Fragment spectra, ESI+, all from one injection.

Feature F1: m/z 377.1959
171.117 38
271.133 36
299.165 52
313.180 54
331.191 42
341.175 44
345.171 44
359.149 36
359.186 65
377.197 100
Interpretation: The ion is C21H29O6+. Estimated probability 1.00. tR 7.9 min.
Fragment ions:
- 377.197 precursor
- 359.186 C21H27O5+ (H2O lost)
- 345.171 C20H25O5+ (CH4O lost)
- 341.175 C21H25O4+ (2 H2O lost)
- 331.191 C20H27O4+ (CH2O2 lost)
- 313.180 C20H25O3+ (CH2O2 + H2O lost)
- 299.165 C19H23O3+ (C2H6O3 lost)
- 271.133 C17H19O3+
- 171.117 C13H15+

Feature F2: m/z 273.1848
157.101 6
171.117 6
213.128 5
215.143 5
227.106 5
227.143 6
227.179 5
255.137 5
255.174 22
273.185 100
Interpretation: The ion is C18H25O2+. Estimated probability 1.00. tR 7.9 min.
Fragment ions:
- 273.185 precursor
- 255.174 C18H23O+ (H2O lost)
- 227.143 C16H19O+ (C2H6O lost)
- 215.143 C15H19O+ (C3H6O lost)
- 213.128 C15H17O+ (C3H8O lost)
- 171.117 C13H15+
- 157.101 C12H13+
Ranked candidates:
- CC(=O)C=CC=C(C=CC1=C(C)CC(O)CC1(C)C)CO as [M+H-H2O]+ 0.07
- CC1=C2CC3CC(CO)C4CC=CC(C1=O)C24C3(C)C as [M+H]+ 0.06
- C=CC=CC=C(C)C=CC1=C(C)C(=O)C(O)CC1(C)C as [M+H]+ 0.04
- something else 0.83

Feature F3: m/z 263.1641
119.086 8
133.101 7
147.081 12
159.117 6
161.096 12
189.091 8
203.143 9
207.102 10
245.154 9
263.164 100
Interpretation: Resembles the [M+H]+ spectrum of Terrecyclic Acid (C=C1C(=O)CC2C3CCC(C(=O)O)C12CC3(C)C, m/z 249.1485); the precursor differs by +CH2. So [M+H]+ of C16H22O3. The scaffold is a hypothesis. tR 7.9 min.
Fragment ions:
- 263.164 precursor
- 245.154 C16H21O2+ (H2O lost)
- 207.102 C12H15O3+ (C4H8 lost)
- 203.143 C14H19O+ (C2H4O2 lost)
- 189.091 C12H13O2+ (C4H10O lost)
- 161.096 C11H13O+
- 159.117 C12H15+
- 147.081 C10H11O+
- 119.086 C9H11+

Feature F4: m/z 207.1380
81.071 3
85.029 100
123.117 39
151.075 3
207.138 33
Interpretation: The ion is C13H19O2+. Estimated probability 1.00. tR 8.0 min.
Fragment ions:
- 207.138 precursor
- 123.117 C9H15+ (C4H4O2 lost)
- 85.029 C4H5O2+

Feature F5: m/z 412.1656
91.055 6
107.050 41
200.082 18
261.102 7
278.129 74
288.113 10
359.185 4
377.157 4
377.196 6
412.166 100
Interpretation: C25H21N3O3, seen as [M+H]+; assigned to Coelenteramide, O=C(Cc1ccc(O)cc1)Nc1ncc(-c2ccc(O)cc2)nc1Cc1ccccc1. Likely class: Benzene and substituted derivatives. Estimated probability 0.99. tR 8.0 min.
Fragment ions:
- 412.166 precursor
- 278.129 C17H16N3O+ (*Nc1ncc(-c2ccc(O)cc2)nc1Cc1ccccc1)
- 261.102 C17H13N2O+ (*c1ncc(-c2ccc(O)cc2)nc1Cc1ccccc1)
- 200.082 C11H10N3O+
- 107.050 C7H7O+ hydroxybenzyl
- 91.055 C7H7+ benzyl/tropylium
Ranked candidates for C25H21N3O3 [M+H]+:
- Coelenteramide, O=C(Cc1ccc(O)cc1)Nc1ncc(-c2ccc(O)cc2)nc1Cc1ccccc1 0.99
- something else 0.01

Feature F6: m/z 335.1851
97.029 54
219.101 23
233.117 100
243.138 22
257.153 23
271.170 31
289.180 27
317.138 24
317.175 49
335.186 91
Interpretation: The ion is C19H27O5+. Estimated probability 1.00. tR 8.0 min.
Fragment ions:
- 335.186 precursor
- 317.175 C19H25O4+ (H2O lost)
- 289.180 C18H25O3+ (CH2O2 lost)
- 271.170 C18H23O2+ (CH2O2 + H2O lost)
- 243.138 C16H19O2+ (C3H8O3 lost)
- 233.117 C14H17O3+
- 219.101 C13H15O3+
- 97.029 C5H5O2+

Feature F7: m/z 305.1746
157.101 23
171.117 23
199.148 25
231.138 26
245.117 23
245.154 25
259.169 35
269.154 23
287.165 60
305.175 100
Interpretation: The ion is C18H25O4+. Estimated probability 0.99. tR 8.0 min.
Fragment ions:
- 305.175 precursor
- 287.165 C18H23O3+ (H2O lost)
- 269.154 C18H21O2+ (2 H2O lost)
- 245.154 C16H21O2+ (C2H4O2 lost)
- 199.148 C15H19+
- 171.117 C13H15+
- 157.101 C12H13+
Ranked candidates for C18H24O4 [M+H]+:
- C=C1CCC(C2CC(=O)OC2=O)C(=O)CCC2C1CC2(C)C 0.15
- CC1=CC(=O)C(C)(CCC(=O)O)C2C3CC4CC12CC4(C)O3 0.06
- Tanzawaic acid F, CC1C=CC2CC(C(=O)O)CC(C)C2C1C=CC=CC(=O)O 0.03
- CC(C)C12OC1C=C1C3(C)CCC(O)CC3CC3OC13C2=O 0.03
- something else 0.73

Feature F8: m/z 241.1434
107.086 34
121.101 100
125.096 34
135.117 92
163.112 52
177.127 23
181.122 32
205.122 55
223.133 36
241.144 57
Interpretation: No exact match. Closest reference: 12-hydroxyjasmonic acid, O=C(O)CC1CCC(=O)C1CC=CCCO ([M+H]+ 227.1278), shifted by +14.0157 (+CH2). So [M+H]+ of C13H20O4. The formula is firmer than the structure. tR 8.0 min.
Fragment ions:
- 241.144 precursor
- 205.122 C13H17O2+ (2 H2O lost)
- 181.122 C11H17O2+ (C2H4O2 lost)
- 177.127 C12H17O+ (CH2O2 + H2O lost)
- 163.112 C11H15O+ (C2H6O3 lost)
- 135.117 C10H15+
- 121.101 C9H13+
- 107.086 C8H11+

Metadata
MS platform: Q Exactive
Preparation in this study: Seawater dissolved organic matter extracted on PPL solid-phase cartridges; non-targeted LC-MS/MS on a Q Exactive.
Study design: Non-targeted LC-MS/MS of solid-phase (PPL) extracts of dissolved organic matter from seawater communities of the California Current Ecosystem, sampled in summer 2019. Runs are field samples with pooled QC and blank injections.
Run type: pooled QC
Dataset: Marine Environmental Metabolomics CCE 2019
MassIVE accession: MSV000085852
